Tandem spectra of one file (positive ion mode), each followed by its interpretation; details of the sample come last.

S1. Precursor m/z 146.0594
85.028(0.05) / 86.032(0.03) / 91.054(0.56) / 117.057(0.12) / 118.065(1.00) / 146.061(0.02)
Fragment formulas: 118.065 C8H8N+, 91.054 C7H7+. Ion formula C9H8NO+; adduct and structure open. Estimated probability 1.00. Observed at 508 s.

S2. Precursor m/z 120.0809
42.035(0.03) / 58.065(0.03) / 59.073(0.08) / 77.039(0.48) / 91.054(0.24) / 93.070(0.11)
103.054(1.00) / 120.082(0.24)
Fragment formulas: 103.054 C8H7+, 93.070 C7H9+, 91.054 C7H7+, 77.039 C6H5+. Ion formula C8H10N+; adduct and structure open. Estimated probability 1.00. Observed at 502 s.

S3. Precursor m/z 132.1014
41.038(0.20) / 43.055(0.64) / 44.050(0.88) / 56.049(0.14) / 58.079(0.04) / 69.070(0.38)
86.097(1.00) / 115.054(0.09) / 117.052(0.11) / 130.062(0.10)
C6H14NO2+; most likely C6H13NO2 as [M+H]+. No structure assigned. Likely class: Carboxylic acids and derivatives. Estimated probability 0.98. Observed at 512 s.
Ranked candidates for C6H13NO2 [M+H]+: Leucine, CC(C)CC(N)C(=O)O 0.32; Isoleucine, CCC(C)C(N)C(=O)O 0.13; none of these 0.55

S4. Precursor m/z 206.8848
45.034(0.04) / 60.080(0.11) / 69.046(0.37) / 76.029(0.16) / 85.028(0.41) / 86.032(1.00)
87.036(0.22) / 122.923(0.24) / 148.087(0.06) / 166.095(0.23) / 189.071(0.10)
No confident match or formula. Observed at 502 s.

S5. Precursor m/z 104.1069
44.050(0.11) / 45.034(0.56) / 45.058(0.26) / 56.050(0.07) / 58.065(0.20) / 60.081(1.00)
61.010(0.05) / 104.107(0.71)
[M]+ of Choline (C5H14NO); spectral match. C[N+](C)(C)CCO Stereochemistry is not determined. Class: Organic nitrogen compounds > Organonitrogen compounds. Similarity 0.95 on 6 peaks. Observed at 520 s.

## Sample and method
Species: Homo sapiens
Instrument: 6545 Q-TOF LC/MS
Project: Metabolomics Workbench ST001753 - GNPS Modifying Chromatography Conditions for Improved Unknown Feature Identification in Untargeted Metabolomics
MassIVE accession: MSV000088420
